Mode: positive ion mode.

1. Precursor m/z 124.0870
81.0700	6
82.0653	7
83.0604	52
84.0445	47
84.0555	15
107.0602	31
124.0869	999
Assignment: The ion is C6H10N3+. tR 10.8 min.
Fragment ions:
- 82.0653 = C5H8N+
- 83.0604 = C4H7N2+
- 84.0555 = C3H6N3+
- 107.0602 = C6H7N2+
- 124.0869 = C6H10N3+ (precursor)

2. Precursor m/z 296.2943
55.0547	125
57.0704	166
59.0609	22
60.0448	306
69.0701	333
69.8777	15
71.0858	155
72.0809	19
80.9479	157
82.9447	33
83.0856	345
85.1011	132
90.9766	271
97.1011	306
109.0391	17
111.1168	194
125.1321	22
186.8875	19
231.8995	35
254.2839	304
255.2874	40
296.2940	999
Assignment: The ion is C19H38NO+. tR 5.9 min.
Fragment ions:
- 55.0547 = C4H7+
- 57.0704 = C4H9+
- 60.0448 = C2H6NO+
- 69.0701 = C5H9+
- 71.0858 = C5H11+
- 72.0809 = C4H10N+
- 83.0856 = C6H11+
- 85.1011 = C6H13+
- 97.1011 = C7H13+
- 111.1168 = C8H15+
- 125.1321 = C9H17+
- 254.2839 = C17H36N+
- 296.2940 = C19H38NO+ (precursor)

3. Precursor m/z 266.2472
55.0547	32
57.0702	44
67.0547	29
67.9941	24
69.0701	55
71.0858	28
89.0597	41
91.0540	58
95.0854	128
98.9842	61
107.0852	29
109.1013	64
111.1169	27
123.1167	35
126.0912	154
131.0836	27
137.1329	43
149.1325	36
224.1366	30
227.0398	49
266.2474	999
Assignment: The ion is C17H32NO+. tR 10.8 min.
Fragment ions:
- 55.0547 = C4H7+
- 57.0702 = C4H9+
- 67.0547 = C5H7+
- 69.0701 = C5H9+
- 71.0858 = C5H11+
- 91.0540 = C7H7+
- 95.0854 = C7H11+
- 107.0852 = C8H11+
- 109.1013 = C8H13+
- 111.1169 = C8H15+
- 123.1167 = C9H15+
- 126.0912 = C7H12NO+
- 137.1329 = C10H17+
- 149.1325 = C11H17+
- 266.2474 = C17H32NO+ (precursor)

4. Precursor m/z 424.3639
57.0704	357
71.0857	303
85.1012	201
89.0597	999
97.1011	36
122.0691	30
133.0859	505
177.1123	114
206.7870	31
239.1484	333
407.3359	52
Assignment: [M+NH4]+ of C22H46O6: Laureth-5, CCCCCCCCCCCCOCCOCCOCCOCCOCCO, or an isomer much like it. tR 10.8 min.
Structure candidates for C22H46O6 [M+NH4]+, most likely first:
- Laureth-5, CCCCCCCCCCCCOCCOCCOCCOCCOCCO 38%
- CCCCCC(C)CCCCCOCCOCCOCCOCCOCCO 7%
- CCCCCCCCC(C)CCOCCOCCOCCOCCOCCO 6%
- CCCCCCC(C)CCCCOCCOCCOCCOCCOCCO 3%
- other 46%
Fragment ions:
- 57.0704 = C4H9+
- 71.0857 = C5H11+
- 85.1012 = C6H13+
- 239.1484 = C10H23O6+
- 407.3359 = C22H47O6+

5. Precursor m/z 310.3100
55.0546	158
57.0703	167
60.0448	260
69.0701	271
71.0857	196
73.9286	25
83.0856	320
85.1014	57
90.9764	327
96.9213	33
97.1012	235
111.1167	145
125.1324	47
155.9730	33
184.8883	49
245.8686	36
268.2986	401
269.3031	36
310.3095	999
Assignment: The ion is C20H40NO+. tR 5.9 min.
Structure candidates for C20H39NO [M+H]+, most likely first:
- N-[(Z)-octadec-9-enyl]acetamide, CCCCCCCCC=CCCCCCCCCNC(C)=O 30%
- other 70%
Fragment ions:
- 55.0546 = C4H7+
- 57.0703 = C4H9+
- 60.0448 = C2H6NO+
- 69.0701 = C5H9+
- 71.0857 = C5H11+
- 83.0856 = C6H11+
- 85.1014 = C6H13+
- 97.1012 = C7H13+
- 111.1167 = C8H15+
- 125.1324 = C9H17+
- 268.2986 = C18H38N+
- 310.3095 = C20H40NO+ (precursor)

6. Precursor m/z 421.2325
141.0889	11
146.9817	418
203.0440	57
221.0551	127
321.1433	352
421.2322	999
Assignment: Ion C18H39NaO7P+, likely [M+Na]+ of C18H39O7P; structure open. tR 10.7 min.
Fragment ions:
- 146.9817 = C2H5NaO4P+
- 203.0440 = C6H13NaO4P+
- 221.0551 = C6H15NaO5P+
- 321.1433 = C12H27NaO6P+
- 421.2322 = C18H39NaO7P+ (precursor)

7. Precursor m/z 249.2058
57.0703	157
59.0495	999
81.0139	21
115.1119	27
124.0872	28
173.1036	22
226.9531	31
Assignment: Ion C13H29O4+, likely [M+H]+ of C13H28O4; structure open. tR 10.4 min.
Structure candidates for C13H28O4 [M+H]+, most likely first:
- Tri(propylene glycol) butyl ether, CCCCOCC(C)OCC(C)OCC(C)O 11%
- 2-[2-(2-butoxypropoxy)propoxy]propan-1-ol, CCCCOC(C)COC(C)COC(C)CO 4%
- 3-[3-(3-butoxypropoxy)propoxy]propan-1-ol, CCCCOCCCOCCCOCCCO 3%
- other 82%
Fragment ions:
- 57.0703 = C4H9+
- 59.0495 = C3H7O+

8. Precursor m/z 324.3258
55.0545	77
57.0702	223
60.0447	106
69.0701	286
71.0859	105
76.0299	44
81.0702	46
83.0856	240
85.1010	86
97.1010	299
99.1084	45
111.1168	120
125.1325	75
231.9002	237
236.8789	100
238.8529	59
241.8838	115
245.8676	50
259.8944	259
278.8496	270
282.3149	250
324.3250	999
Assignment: The ion is C21H42NO+. tR 10.5 min.
Fragment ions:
- 55.0545 = C4H7+
- 57.0702 = C4H9+
- 60.0447 = C2H6NO+
- 69.0701 = C5H9+
- 71.0859 = C5H11+
- 81.0702 = C6H9+
- 83.0856 = C6H11+
- 85.1010 = C6H13+
- 97.1010 = C7H13+
- 111.1168 = C8H15+
- 125.1325 = C9H17+
- 282.3149 = C19H40N+
- 324.3250 = C21H42NO+ (precursor)

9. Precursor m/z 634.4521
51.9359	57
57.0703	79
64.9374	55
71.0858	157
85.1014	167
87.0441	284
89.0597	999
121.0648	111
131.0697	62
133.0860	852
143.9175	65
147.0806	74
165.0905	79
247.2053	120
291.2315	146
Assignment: C33H60O10, [M+NH4]+: Nonoxynol-9 or an isomer (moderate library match). CCCCCCCCCc1ccc(OCCOCCOCCOCCOCCOCCOCCOCCOCCO)cc1. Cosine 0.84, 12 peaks. tR 10.7 min.
Fragment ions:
- 57.0703 = C4H9+
- 71.0858 = C5H11+
- 85.1014 = C6H13+
- 87.0441 = C4H7O2+
- 89.0597 = C4H9O2+
- 121.0648 = C8H9O+
- 131.0697 = C6H11O3+
- 133.0860 = C6H13O3+
- 147.0806 = C10H11O+
- 165.0905 = C10H13O2+
- 247.2053 = C17H27O+
- 291.2315 = C19H31O2+

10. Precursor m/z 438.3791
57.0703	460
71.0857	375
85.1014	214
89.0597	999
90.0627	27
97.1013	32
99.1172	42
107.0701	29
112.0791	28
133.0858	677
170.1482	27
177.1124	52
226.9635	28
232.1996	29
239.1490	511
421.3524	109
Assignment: Ion C23H52NO6+, likely [M+NH4]+ of C23H48O6; structure open. tR 10.8 min.
Structure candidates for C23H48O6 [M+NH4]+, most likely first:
- 2-[2-[2-[2-(2-tridecoxyethoxy)ethoxy]ethoxy]ethoxy]ethanol, CCCCCCCCCCCCCOCCOCCOCCOCCOCCO 30%
- other 70%
Fragment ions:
- 57.0703 = C4H9+
- 71.0857 = C5H11+
- 85.1014 = C6H13+
- 99.1172 = C7H15+
- 239.1490 = C10H23O6+
- 421.3524 = C23H49O6+

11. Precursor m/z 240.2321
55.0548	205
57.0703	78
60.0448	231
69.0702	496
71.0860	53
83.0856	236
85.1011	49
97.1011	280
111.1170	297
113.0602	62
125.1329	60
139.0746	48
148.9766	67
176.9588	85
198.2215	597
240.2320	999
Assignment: The ion is C15H30NO+. tR 10.3 min.
Fragment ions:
- 55.0548 = C4H7+
- 57.0703 = C4H9+
- 60.0448 = C2H6NO+
- 69.0702 = C5H9+
- 71.0860 = C5H11+
- 83.0856 = C6H11+
- 85.1011 = C6H13+
- 97.1011 = C7H13+
- 111.1170 = C8H15+
- 125.1329 = C9H17+
- 198.2215 = C13H28N+
- 240.2320 = C15H30NO+ (precursor)

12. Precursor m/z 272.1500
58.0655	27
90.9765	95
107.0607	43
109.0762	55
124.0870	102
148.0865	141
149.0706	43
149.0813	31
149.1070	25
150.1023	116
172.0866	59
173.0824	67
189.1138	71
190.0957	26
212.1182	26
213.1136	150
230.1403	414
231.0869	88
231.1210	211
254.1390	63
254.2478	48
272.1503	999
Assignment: The ion is C14H18N5O+. This ion alone may not settle the call. tR 5.8 min.
Fragment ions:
- 58.0655 = C3H8N+
- 107.0607 = C6H7N2+
- 109.0762 = C6H9N2+
- 124.0870 = C6H10N3+
- 148.0865 = C8H10N3+
- 149.0706 = C8H9N2O+
- 149.0813 = C7H9N4+
- 149.1070 = C9H13N2+
- 150.1023 = C8H12N3+
- 172.0866 = C10H10N3+
- 173.0824 = C9H9N4+
- 189.1138 = C10H13N4+
- 212.1182 = C13H14N3+
- 213.1136 = C12H13N4+
- 230.1403 = C12H16N5+
- 254.1390 = C14H16N5+
- 272.1503 = C14H18N5O+ (precursor)

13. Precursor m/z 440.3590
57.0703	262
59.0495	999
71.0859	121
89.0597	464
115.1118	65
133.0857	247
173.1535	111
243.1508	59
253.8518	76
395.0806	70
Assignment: Ion C22H50NO7+, likely [M+NH4]+ of C22H46O7; structure open. tR 10.6 min.
Structure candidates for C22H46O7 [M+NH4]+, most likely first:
- CCCCOCC(C)OCC(C)OCC(C)OCC(C)OCC(C)OCC(C)O 34%
- CCCCOC(C)COC(C)COC(C)COC(C)COC(C)COC(C)CO 7%
- CCCCOCCCOCCCOCCCOCCCOCCCOCCCO (in silico) 3%
- other 56%
Fragment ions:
- 57.0703 = C4H9+
- 59.0495 = C3H7O+
- 71.0859 = C5H11+
- 89.0597 = C4H9O2+
- 115.1118 = C7H15O+
- 133.0857 = C6H13O3+
- 173.1535 = C10H21O2+

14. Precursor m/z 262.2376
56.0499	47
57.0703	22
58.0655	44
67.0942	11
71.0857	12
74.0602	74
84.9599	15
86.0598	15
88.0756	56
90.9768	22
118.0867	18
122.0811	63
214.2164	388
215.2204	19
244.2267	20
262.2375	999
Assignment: The ion is C14H32NO3+. tR 10.2 min.
Fragment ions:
- 56.0499 = C3H6N+
- 57.0703 = C4H9+
- 58.0655 = C3H8N+
- 74.0602 = C3H8NO+
- 88.0756 = C4H10NO+
- 118.0867 = C5H12NO2+
- 122.0811 = C4H12NO3+
- 214.2164 = C13H28NO+
- 244.2267 = C14H30NO2+
- 262.2375 = C14H32NO3+ (precursor)

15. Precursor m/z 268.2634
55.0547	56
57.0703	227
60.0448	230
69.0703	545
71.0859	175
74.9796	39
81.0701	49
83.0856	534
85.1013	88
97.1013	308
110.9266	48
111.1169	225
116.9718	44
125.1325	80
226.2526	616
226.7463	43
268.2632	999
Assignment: The ion is C17H34NO+. tR 10.4 min.
Fragment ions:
- 55.0547 = C4H7+
- 57.0703 = C4H9+
- 60.0448 = C2H6NO+
- 69.0703 = C5H9+
- 71.0859 = C5H11+
- 81.0701 = C6H9+
- 83.0856 = C6H11+
- 85.1013 = C6H13+
- 97.1013 = C7H13+
- 111.1169 = C8H15+
- 125.1325 = C9H17+
- 226.2526 = C15H32N+
- 268.2632 = C17H34NO+ (precursor)

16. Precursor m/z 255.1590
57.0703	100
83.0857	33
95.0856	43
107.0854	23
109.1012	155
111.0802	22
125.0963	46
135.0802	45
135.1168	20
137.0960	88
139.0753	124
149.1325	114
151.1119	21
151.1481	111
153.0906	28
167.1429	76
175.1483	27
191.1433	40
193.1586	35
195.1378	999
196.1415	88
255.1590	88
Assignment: The ion is C14H23O4+. tR 10.4 min.
Fragment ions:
- 57.0703 = C4H9+
- 95.0856 = C7H11+
- 109.1012 = C8H13+
- 125.0963 = C8H13O+
- 135.0802 = C9H11O+
- 137.0960 = C9H13O+
- 139.0753 = C8H11O2+
- 149.1325 = C11H17+
- 151.1481 = C11H19+
- 167.1429 = C11H19O+
- 195.1378 = C12H19O2+
- 255.1590 = C14H23O4+ (precursor)

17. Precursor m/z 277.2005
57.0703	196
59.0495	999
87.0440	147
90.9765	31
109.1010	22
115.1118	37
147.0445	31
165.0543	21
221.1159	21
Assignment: Ion C14H29O5+, likely [M+H]+ of C14H28O5; structure open. tR 10.6 min.
Fragment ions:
- 57.0703 = C4H9+
- 59.0495 = C3H7O+
- 87.0440 = C4H7O2+

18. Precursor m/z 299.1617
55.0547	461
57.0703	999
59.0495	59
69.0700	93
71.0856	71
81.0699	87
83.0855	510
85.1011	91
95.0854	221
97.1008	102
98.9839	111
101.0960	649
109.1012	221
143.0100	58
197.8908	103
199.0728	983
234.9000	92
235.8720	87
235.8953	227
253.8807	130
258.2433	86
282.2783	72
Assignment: Tentative: Bis(2-butoxyethyl) hydrogen phosphate (C12H27O6P, [M+H]+), CCCCOCCOP(=O)(O)OCCOCCCC, or a close isomer. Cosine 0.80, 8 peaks. tR 10.7 min.
Fragment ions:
- 55.0547 = C4H7+
- 57.0703 = C4H9+
- 59.0495 = C3H7O+
- 83.0855 = C6H11+
- 98.9839 = H4O4P+
- 101.0960 = C6H13O+
- 143.0100 = C2H8O5P+
- 199.0728 = C6H16O5P+

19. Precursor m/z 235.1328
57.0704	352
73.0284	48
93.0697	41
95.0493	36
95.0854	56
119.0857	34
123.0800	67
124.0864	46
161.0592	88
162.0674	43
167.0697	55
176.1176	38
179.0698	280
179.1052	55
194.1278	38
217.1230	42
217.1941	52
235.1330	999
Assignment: The ion is C14H19O3+. tR 10.5 min.
Fragment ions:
- 57.0704 = C4H9+
- 73.0284 = C3H5O2+
- 93.0697 = C7H9+
- 95.0493 = C6H7O+
- 95.0854 = C7H11+
- 119.0857 = C9H11+
- 123.0800 = C8H11O+
- 161.0592 = C10H9O2+
- 162.0674 = C10H10O2+•
- 167.0697 = C9H11O3+
- 179.0698 = C10H11O3+
- 217.1230 = C14H17O2+
- 235.1330 = C14H19O3+ (precursor)

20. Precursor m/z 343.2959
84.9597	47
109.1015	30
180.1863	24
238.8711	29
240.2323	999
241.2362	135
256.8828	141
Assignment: The ion is C19H39N2O3+. tR 10.4 min.
Fragment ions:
- 240.2323 = C15H30NO+

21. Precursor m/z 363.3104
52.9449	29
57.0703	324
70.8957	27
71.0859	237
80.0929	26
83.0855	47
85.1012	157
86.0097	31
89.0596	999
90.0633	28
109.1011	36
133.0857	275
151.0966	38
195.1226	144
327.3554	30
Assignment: Level 3: C20H42O5 | [M+H]+ | 3,6,9,12-Tetraoxatetracosan-1-ol or isomer | CCCCCCCCCCCCOCCOCCOCCOCCO Branching and double-bond position are not determined by this spectrum. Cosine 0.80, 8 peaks. tR 10.8 min.
Fragment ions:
- 57.0703 = C4H9+
- 71.0859 = C5H11+
- 83.0855 = C6H11+
- 85.1012 = C6H13+
- 151.0966 = C6H15O4+
- 195.1226 = C8H19O5+

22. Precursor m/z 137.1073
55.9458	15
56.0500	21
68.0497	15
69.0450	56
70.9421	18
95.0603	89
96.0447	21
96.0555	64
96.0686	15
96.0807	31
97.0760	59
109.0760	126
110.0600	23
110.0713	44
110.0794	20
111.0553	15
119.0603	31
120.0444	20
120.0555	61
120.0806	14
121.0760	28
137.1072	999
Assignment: The ion is C8H13N2+. tR 5.9 min.
Fragment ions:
- 56.0500 = C3H6N+
- 68.0497 = C4H6N+
- 69.0450 = C3H5N2+
- 95.0603 = C5H7N2+
- 96.0807 = C6H10N+
- 97.0760 = C5H9N2+
- 109.0760 = C6H9N2+
- 120.0806 = C8H10N+
- 121.0760 = C7H9N2+
- 137.1072 = C8H13N2+ (precursor)

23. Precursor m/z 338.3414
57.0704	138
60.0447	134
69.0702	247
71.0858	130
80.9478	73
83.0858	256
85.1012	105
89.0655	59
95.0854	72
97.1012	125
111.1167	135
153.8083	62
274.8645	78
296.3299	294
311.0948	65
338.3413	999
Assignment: The ion is C22H44NO+. tR 10.6 min.
Fragment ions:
- 57.0704 = C4H9+
- 60.0447 = C2H6NO+
- 69.0702 = C5H9+
- 71.0858 = C5H11+
- 83.0858 = C6H11+
- 85.1012 = C6H13+
- 95.0854 = C7H11+
- 97.1012 = C7H13+
- 111.1167 = C8H15+
- 296.3299 = C20H42N+
- 338.3413 = C22H44NO+ (precursor)

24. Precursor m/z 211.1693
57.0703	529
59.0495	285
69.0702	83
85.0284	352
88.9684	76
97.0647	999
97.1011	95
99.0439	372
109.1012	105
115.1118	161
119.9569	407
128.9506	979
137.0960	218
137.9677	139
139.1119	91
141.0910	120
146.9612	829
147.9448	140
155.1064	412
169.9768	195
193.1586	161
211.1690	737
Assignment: Ion C13H23O2+, likely [M+H]+ of C13H22O2; structure open. tR 10.6 min.
Fragment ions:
- 57.0703 = C4H9+
- 59.0495 = C3H7O+
- 69.0702 = C5H9+
- 85.0284 = C4H5O2+
- 97.0647 = C6H9O+
- 97.1011 = C7H13+
- 99.0439 = C5H7O2+
- 109.1012 = C8H13+
- 115.1118 = C7H15O+
- 137.0960 = C9H13O+
- 139.1119 = C9H15O+
- 141.0910 = C8H13O2+
- 155.1064 = C9H15O2+
- 193.1586 = C13H21O+
- 211.1690 = C13H23O2+ (precursor)

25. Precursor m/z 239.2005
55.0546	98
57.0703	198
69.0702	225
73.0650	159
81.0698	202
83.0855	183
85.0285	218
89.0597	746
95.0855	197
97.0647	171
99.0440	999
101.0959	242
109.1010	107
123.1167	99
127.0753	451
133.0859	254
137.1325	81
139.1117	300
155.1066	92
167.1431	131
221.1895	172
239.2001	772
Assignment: The ion is C15H27O2+. tR 10.7 min.
Fragment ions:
- 55.0546 = C4H7+
- 57.0703 = C4H9+
- 69.0702 = C5H9+
- 73.0650 = C4H9O+
- 81.0698 = C6H9+
- 83.0855 = C6H11+
- 85.0285 = C4H5O2+
- 95.0855 = C7H11+
- 97.0647 = C6H9O+
- 99.0440 = C5H7O2+
- 101.0959 = C6H13O+
- 109.1010 = C8H13+
- 123.1167 = C9H15+
- 127.0753 = C7H11O2+
- 137.1325 = C10H17+
- 139.1117 = C9H15O+
- 155.1066 = C9H15O2+
- 167.1431 = C11H19O+
- 221.1895 = C15H25O+
- 239.2001 = C15H27O2+ (precursor)

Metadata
Instrument: Q Exactive
Method: C18 RP-UHPLC positive, Q Exactive
Run type: blank
Dataset: cheese cultures - Jan 2018
